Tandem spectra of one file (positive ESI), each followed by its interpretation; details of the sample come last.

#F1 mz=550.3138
(60.0817,11) C3H10N+
(71.0737,2)
(86.0971,39) C5H12N+
(104.1074,85) C5H14NO+
(125.0001,18) C2H6O4P+
(147.1942,1)
(184.0734,100) C5H15NO4P+
(208.9405,1)
(320.0916,3)
(334.1079,4)
(336.0852,1)
(336.1236,2)
(532.3055,2)
(550.3145,69) precursor
Annotation: Ion formula C26H49NO9P+; adduct and structure open. Class: Glycerophospholipids. Confidence 0.93. Energy setting: 27.5.

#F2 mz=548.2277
(255.8942,1)
(293.1059,1)
(294.1122,25) C18H16NO3+
(306.1106,6)
(308.0926,12) C18H14NO4+
(308.1259,2)
(320.0925,3) C19H14NO4+
(322.1068,33) C19H16NO4+
(323.1152,60) C19H17NO4+•
(334.1079,4) C20H16NO4+
(336.1226,9) C20H18NO4+
(337.1313,3)
(338.1383,75) C20H20NO4+
(350.1401,5) C21H20NO4+ (C10H14O4 lost)
(352.1583,1)
(548.2288,100) precursor
Annotation: Ion formula C31H34NO8+; adduct and structure open. Confidence 0.99. Energy setting: 27.5.

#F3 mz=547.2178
(105.0704,12) C8H9+
(133.0648,18) C9H9O+
(161.0597,40) C10H9O2+
(181.0859,16) C10H13O3+
(190.0622,22) C11H10O3+•
(205.0859,35) C12H13O3+
(206.0935,10)
(276.1148,12) C19H16O2+•
(289.0864,12) C19H13O3+
(304.1092,20) C20H16O3+•
(305.0803,15)
(305.1170,16) C20H17O3+
(307.1325,25) C20H19O3+
(320.1047,19) C20H16O4+•
(321.1126,21) C20H17O4+
(335.1276,100) C21H19O4+
(336.1349,16) C21H20O4+•
(367.1538,60) C22H23O5+ (C6H12O6 lost)
Annotation: Tentative composition C28H35O11+. Confidence 0.85. Energy setting: 27.5.

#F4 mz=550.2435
(292.0965,9) C18H14NO3+
(304.0968,2)
(306.0762,3)
(318.0747,1)
(319.0821,2)
(320.0916,39) C19H14NO4+
(321.0993,34) C19H15NO4+•
(322.1068,3)
(334.1061,5)
(336.1227,100) C20H18NO4+
(518.2181,1)
(532.2318,2)
(550.2434,63) precursor
Annotation: Best formula C31H35NO8 as [M+H]+; not identified further. Energy setting: 27.5.

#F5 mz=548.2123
(69.0343,11) C4H5O+
(81.0342,9) C5H5O+
(85.0291,14) C4H5O2+
(97.0289,6) C5H5O2+
(107.0496,59) C7H7O+
(109.0290,8) C6H5O2+
(121.0651,4) C8H9O+
(127.0392,10) C6H7O3+
(137.0599,8) C8H9O2+
(143.0489,5) C10H7O+
(145.0650,9) C10H9O+
(175.0754,21) C11H11O2+
(209.0962,7) C15H13O+
(237.0910,11) C16H13O2+
(269.1170,27) C17H17O3+
(300.1594,48) C18H22NO3+
(504.2224,5) C26H34NO9+ (CO2 lost)
(548.2128,100) precursor
Annotation: Ion C27H34NO11+, likely [M+H]+ of C27H33NO11; structure open. Confidence 0.99. Energy setting: 27.5.

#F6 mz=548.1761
(284.0915,5) C16H14NO4+
(285.0994,30) C16H15NO4+•
(299.1158,2)
(300.1230,100) C17H18NO4+
(504.1859,4)
(548.1760,52) precursor
Annotation: Precursor ion composition C26H30NO12+; no structure assigned. Energy setting: 27.5.

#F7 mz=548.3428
(67.0551,63) C5H7+
(69.0706,27) C5H9+
(81.0707,81) C6H9+
(83.0861,22) C6H11+
(93.0701,26) C7H9+
(95.0861,78) C7H11+
(107.0860,21) C8H11+
(109.1016,57) C8H13+
(121.1013,29) C9H13+
(123.1171,27) C9H15+
(133.1014,24) C10H13+
(135.1169,20) C10H15+
(147.1168,21) C11H15+
(161.1325,21) C12H17+
(245.2259,61) C18H29+
(263.2369,100) C18H31O+
(337.2730,36) C21H37O3+
(355.2837,37) C21H39O4+ (C6H11NO6 lost)
Annotation: Ion C27H50NO10+, likely [M+NH4]+ of C27H46O10; structure open. Confidence 0.99. Energy setting: 27.5.
Ranked candidates for C27H46O10 [M+NH4]+: CCCCCC=CCC=CCCCCCCCC(=O)OCC(O)COC1OC(C(=O)O)C(O)C(O)C1O, p=20% | other, p=80%

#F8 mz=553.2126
(53.0396,5) C4H5+
(55.0551,7) C4H7+
(69.0343,6) C4H5O+
(71.0500,11) C4H7O+
(81.0342,12) C5H5O+
(83.0499,39) C5H7O+
(85.0291,7) C4H5O2+
(99.0446,100) C5H7O2+
(101.0602,31) C5H9O2+
(111.0445,16) C6H7O2+
(117.0549,9) C5H9O3+
(121.0287,11) C7H5O2+
(139.0390,40) C7H7O3+
(157.0494,11) C7H9O4+
(257.1011,5) C12H17O6+
(261.0964,6) C11H17O7+
(275.1125,16) C12H19O7+
(293.1226,21) C12H21O8+
Annotation: Ion C23H37O15+, likely [M+H]+ of C23H36O15; structure open. Confidence 0.96. Energy setting: 27.5.

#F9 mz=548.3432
(67.0551,61) C5H7+
(69.0706,25) C5H9+
(79.0551,22) C6H7+
(81.0707,83) C6H9+
(83.0863,31) C6H11+
(93.0705,21) C7H9+
(95.0861,90) C7H11+
(97.1019,17) C7H13+
(107.0861,20) C8H11+
(109.1016,57) C8H13+
(121.1013,28) C9H13+
(133.1009,18) C10H13+
(135.1168,18) C10H15+
(161.1323,18) C12H17+
(245.2265,56) C18H29+
(263.2370,100) C18H31O+
(337.2731,66) C21H37O3+
(355.2829,35)
Annotation: Ion C27H50NO10+, likely [M+NH4]+ of C27H46O10; structure open. Confidence 0.99. Energy setting: 27.5.
Ranked candidates for C27H46O10 [M+NH4]+: CCCCCC=CCC=CCCCCCCCC(=O)OCC(O)COC1OC(C(=O)O)C(O)C(O)C1O, p=20% | other, p=80%

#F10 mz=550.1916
(58.0659,2)
(131.0488,2)
(188.0707,4)
(285.1116,2)
(313.1067,100) C18H17O5+
(325.1049,2)
(340.1181,5) C19H18NO5+
(341.1019,6) C19H17O6+
(342.1324,5) C19H20NO5+
(370.1284,12) C20H20NO6+ (C6H12O6 lost)
(496.1616,1)
(532.1818,5) C26H30NO11+ (H2O lost)
(550.1908,34) precursor
Annotation: Tentative composition C26H32NO12+. Confidence 0.75. Energy setting: 27.5.

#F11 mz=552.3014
(58.0660,5)
(69.0707,3)
(70.0659,2)
(95.0859,4) C7H11+
(105.0705,4) C8H9+
(109.1015,5) C8H13+
(119.0858,24) C9H11+
(133.1013,20) C10H13+
(135.1169,2)
(137.0960,2)
(147.1169,4)
(166.0867,4) C9H12NO2+
(175.0390,3)
(175.1481,100) C13H19+
(184.0974,3)
(193.1587,12) C13H21O+
(207.0649,4) C11H11O4+
(269.0806,4)
Annotation: Ion C25H46NO12+, likely [M+NH4]+ of C25H42O12; structure open. Confidence 0.98. Energy setting: 27.5.
Ranked candidates for C25H42O12 [M+NH4]+: CC1=C(C=CC(C)OC2OC(CO)C(O)C(O)C2O)C(C)(C)CC(OC2OC(CO)C(O)C(O)C2O)C1, p=23% | 3-hydroxy-beta-ionol 3-[glucosyl-(1->6)-glucoside], CC1=C(C=CC(C)O)C(C)(C)CC(OC2OC(COC3OC(CO)C(O)C(O)C3O)C(O)C(O)C2O)C1, p=6% | other, p=71%

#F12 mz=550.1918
(81.0342,6) C5H5O+
(85.0292,1)
(91.0547,5) C7H7+
(119.0495,18) C8H7O+
(120.0446,1)
(121.0651,9) C8H9O+
(123.0439,3)
(136.0759,9) C8H10NO+
(137.0596,3)
(147.0441,20) C9H7O2+
(157.0393,2)
(165.0547,7) C9H9O3+
(175.0390,69) C10H7O3+
(177.0548,3)
(182.0811,6) C9H12NO3+
(207.0652,100) C11H11O4+
(351.1068,3)
(369.1178,7) C17H21O9+ (C9H11NO3 lost)
Annotation: Ion formula C26H32NO12+; adduct and structure open. Confidence 1.00. Energy setting: 27.5.

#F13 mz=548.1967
(85.0290,2)
(117.0335,3)
(145.0284,31) C9H5O2+
(149.0597,1)
(177.0546,100) C10H9O3+
(368.1119,2)
(369.1178,5) C17H21O9+ (C6H13NO5 lost)
(548.2005,4) precursor
Annotation: Ion C23H34NO14+, likely [M+NH4]+ of C23H30O14; structure open. Confidence 0.97. Energy setting: 27.5.

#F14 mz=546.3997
(57.0708,24) C4H9+
(71.0864,27) C5H11+
(85.1018,21) C6H13+
(87.0446,5) C4H7O2+
(89.0603,81)
(121.0650,49) C8H9O+
(133.0861,29)
(135.0804,6) C9H11O+
(147.0805,15) C10H11O+
(165.0912,6) C10H13O2+
(177.1124,18)
(247.2054,20) C17H27O+
(266.1363,20)
(267.1397,17)
(291.2300,5)
(403.2315,19) C20H35O8+ (C9H21N lost)
(529.3737,100) C29H53O8+ (NH3 lost)
(546.3952,61) precursor
Annotation: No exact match. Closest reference: Nonoxynol-9, CCCCCCCCCc1ccc(OCCOCCOCCOCCOCCOCCOCCOCCOCCO)cc1 ([M+NH4]+ 634.4525), shifted by -88.0524 (-C4H8O2). Ion C29H56NO8+, neutral C29H52O8. Treat the relationship as a lead only. Energy setting: 27.5.

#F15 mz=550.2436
(292.0962,2)
(307.0851,1)
(308.1273,1)
(320.0914,15) C19H14NO4+
(321.0998,6)
(322.1071,13) C19H16NO4+
(334.1072,2)
(336.1229,100) C20H18NO4+
(532.2311,1)
(550.2441,50) precursor
Annotation: Best formula C31H35NO8 as [M+H]+; not identified further. Energy setting: 27.5.

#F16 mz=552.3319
(79.0551,2)
(93.0704,1)
(103.0547,12) C8H7+
(107.0496,7) C7H7O+
(121.0652,2)
(131.0494,8) C9H7O+
(158.0514,1)
(292.0978,2)
(321.1004,5)
(322.1067,1)
(334.1086,1)
(336.1229,13) C20H18NO4+
(368.2587,7) C24H34NO2+ (C9H12O4 lost)
(386.2684,15) C24H36NO3+ (C9H10O3 lost)
(404.2808,6) C24H38NO4+ (C9H8O2 lost)
(516.3105,25) C33H42NO4+ (2 H2O lost)
(534.3214,79) C33H44NO5+ (H2O lost)
(552.3319,100) precursor
Annotation: Level 4: C33H46NO6+. Energy setting: 27.5.

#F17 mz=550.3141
(60.0817,6) C3H10N+
(71.0734,1)
(86.0971,24) C5H12N+
(104.1075,11) C5H14NO+
(125.0000,14) C2H6O4P+
(184.0733,100) C5H15NO4P+
(319.0838,1)
(320.0923,4)
(321.0958,4)
(334.1075,3)
(336.1240,2)
(338.1310,1)
(532.3083,2)
(550.3162,26) precursor
Annotation: Ion formula C26H49NO9P+; adduct and structure open. Class: Glycerophospholipids. Confidence 0.93. Energy setting: 27.5.

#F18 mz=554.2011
(83.0861,5) C6H11+
(321.0994,9)
(336.1235,25) C20H18NO4+
(337.0938,20) C19H15NO5+•
(337.1301,12) C20H19NO4+•
(338.1371,14) C17H22O7+•
(352.1172,9) C20H18NO5+
(352.1540,14) C21H22NO4+
(391.1048,8)
(404.1125,45) C23H18NO6+ (C6H14O4 lost)
(416.1130,11)
(417.1184,18) C21H21O9+ (C8H11NO lost)
(418.0907,13) C20H18O10+•
(472.1771,15) C28H26NO6+ (CH6O4 lost)
(500.1695,16) C29H26NO7+ (3 H2O lost)
(518.1812,38) C29H28NO8+ (2 H2O lost)
(536.1921,100) C29H30NO9+ (H2O lost)
(554.1994,15) precursor
Annotation: Level 4: C29H31NO10 | [M+H]+. Energy setting: 27.5.

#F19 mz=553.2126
(53.0396,5) C4H5+
(55.0551,7) C4H7+
(69.0343,6) C4H5O+
(71.0500,11) C4H7O+
(81.0342,12) C5H5O+
(83.0499,39) C5H7O+
(85.0291,7) C4H5O2+
(99.0446,100) C5H7O2+
(101.0602,31) C5H9O2+
(111.0445,16) C6H7O2+
(117.0549,9) C5H9O3+
(121.0287,11) C7H5O2+
(139.0390,40) C7H7O3+
(157.0494,11) C7H9O4+
(257.1011,5) C12H17O6+
(261.0964,6) C11H17O7+
(275.1125,16) C12H19O7+
(293.1226,21) C12H21O8+
Annotation: Ion C23H37O15+, likely [M+H]+ of C23H36O15; structure open. Confidence 0.96. Energy setting: 27.5.

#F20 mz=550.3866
(60.0817,11) C3H10N+
(67.0551,2)
(69.0707,1)
(71.0738,1)
(81.0709,1)
(86.0971,39) C5H12N+
(95.0866,1)
(104.1075,83) C5H14NO+
(121.0647,7) C8H9O+
(125.0001,15) C2H6O4P+
(148.0623,1)
(184.0735,100) C5H15NO4P+
(255.2339,1)
(288.1236,2)
(509.2764,2)
(522.2609,3)
(532.3771,5) C28H55NO6P+ (H2O lost)
(550.3877,56) precursor
Annotation: Fragments are those of a lysophosphatidylcholine. Mass fits LPC 20:1, C28H56NO7P, as [M+H]+. Energy setting: 27.5.

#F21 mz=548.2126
(58.0660,5) C3H8N+
(69.0344,10) C4H5O+
(81.0341,10) C5H5O+
(85.0292,12) C4H5O2+
(99.0446,9) C5H7O2+
(107.0496,64) C7H7O+
(109.0292,9) C6H5O2+
(127.0393,10) C6H7O3+
(137.0595,11) C8H9O2+
(145.0650,7) C10H9O+
(175.0753,19) C11H11O2+
(209.0962,6) C15H13O+
(237.0907,9) C16H13O2+
(269.1169,30) C17H17O3+
(300.1594,42) C18H22NO3+
(322.1070,14) C19H16NO4+
(504.2278,7)
(548.2132,100) precursor
Annotation: Ion C27H34NO11+, likely [M+H]+ of C27H33NO11; structure open. Confidence 0.98. Energy setting: 27.5.

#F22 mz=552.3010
(58.0661,10)
(69.0707,5) C5H9+
(81.0705,1)
(83.0861,1)
(85.0291,3)
(95.0860,4)
(105.0703,3)
(107.0859,1)
(109.0289,1)
(109.1015,6) C8H13+
(119.0858,23) C9H11+
(133.1013,21) C10H13+
(135.1169,3)
(137.0963,3)
(147.1166,4)
(175.1482,100) C13H19+
(193.1589,14) C13H21O+
(390.1531,2)
Annotation: Ion C25H46NO12+, likely [M+NH4]+ of C25H42O12; structure open. Class: Prenol lipids. Confidence 0.99. Energy setting: 27.5.
Ranked candidates for C25H42O12 [M+NH4]+: CC1=C(C=CC(C)OC2OC(CO)C(O)C(O)C2O)C(C)(C)CC(OC2OC(CO)C(O)C(O)C2O)C1, p=23% | 3-hydroxy-beta-ionol 3-[glucosyl-(1->6)-glucoside], CC1=C(C=CC(C)O)C(C)(C)CC(OC2OC(COC3OC(CO)C(O)C(O)C3O)C(O)C(O)C2O)C1, p=6% | other, p=71%

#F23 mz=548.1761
(284.0915,5) C16H14NO4+
(285.0994,30) C16H15NO4+•
(299.1158,2)
(300.1230,100) C17H18NO4+
(504.1859,4)
(548.1760,52) precursor
Annotation: Formula only (level 4): ion C26H30NO12+; adduct uncertain. Energy setting: 27.5.

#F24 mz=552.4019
(60.0817,4) C3H10N+
(86.0971,22) C5H12N+
(104.1075,2)
(125.0001,11) C2H6O4P+
(184.0733,100) C5H15NO4P+
(534.3903,1)
(552.4033,16) precursor
Annotation: LPC 20:0, C28H58NO7P, [M+H]+; lysophosphatidylcholine by its class-specific fragments. Energy setting: 27.5.

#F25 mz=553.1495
(91.0547,2)
(179.0343,2)
(197.0449,1)
(283.0601,100) C16H11O5+
(297.0750,1)
(553.1501,2) precursor
Annotation: Ion formula C32H25O9+; adduct and structure open. Confidence 0.92. Energy setting: 27.5.

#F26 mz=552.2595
(99.0446,3)
(292.0981,1)
(294.1140,2)
(308.0942,2)
(308.1269,11) C16H20O6+•
(320.0922,8) C19H14NO4+
(320.1277,1)
(321.0990,19) C19H15NO4+•
(322.1067,15) C19H16NO4+
(323.1155,16) C19H17NO4+•
(336.1230,72) C20H18NO4+
(337.1305,35) C20H19NO4+•
(338.1381,40) C20H20NO4+
(352.1114,3)
(352.1540,78) C21H22NO4+
(520.2371,1)
(534.2498,2)
(552.2616,100) precursor
Annotation: Level 4: C31H37NO8 | [M+H]+. Energy setting: 27.5.

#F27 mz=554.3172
(58.0659,8)
(69.0706,4) C5H9+
(81.0706,8) C6H9+
(85.0290,20) C4H5O2+
(95.0860,19) C7H11+
(99.0810,11) C6H11O+
(107.0859,23) C8H11+
(111.0810,6) C7H11O+
(121.1013,42) C9H13+
(135.1170,10) C10H15+
(177.1637,100) C13H21+
(195.1744,15) C13H23O+
(213.1849,40) C13H25O2+
(235.0750,10) C16H11O2+
(265.0862,16) C17H13O3+
(320.0915,60)
(321.0945,61)
(390.1541,13)
Annotation: Ion C25H48NO12+, likely [M+NH4]+ of C25H44O12; structure open. Confidence 0.94. Energy setting: 27.5.

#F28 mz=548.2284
(114.0921,2)
(294.1121,15) C18H16NO3+
(306.1151,4)
(308.0933,9) C18H14NO4+
(308.1300,12)
(319.0838,1)
(320.0938,3)
(320.1281,3)
(321.0976,2)
(322.1073,25) C19H16NO4+
(323.1149,42) C19H17NO4+•
(334.1074,2)
(336.1227,30) C20H18NO4+
(337.1307,34) C20H19NO4+•
(338.1382,51) C20H20NO4+
(350.1397,2)
(352.1542,100) C21H22NO4+ (C10H12O4 lost)
(548.2302,66) precursor
Annotation: Ion formula C31H34NO8+; adduct and structure open. Confidence 0.99. Energy setting: 27.5.

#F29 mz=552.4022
(57.0709,1)
(60.0818,12) C3H10N+
(71.0739,1)
(71.0862,1)
(86.0971,36) C5H12N+
(95.0858,1)
(97.1019,1)
(104.1075,83) C5H14NO+
(125.0001,15) C2H6O4P+
(163.0157,1)
(184.0734,100) C5H15NO4P+
(365.1735,1)
(411.1767,1)
(455.9744,1)
(534.3906,4)
(552.4023,57) precursor
Annotation: Level 3: LPC 20:0 | C28H58NO7P | [M+H]+. Branching and the place of the chain on the backbone are not determined. Energy setting: 27.5.

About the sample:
Source given for the study: Coptis chinensis
Instrument: Q Exactive
Data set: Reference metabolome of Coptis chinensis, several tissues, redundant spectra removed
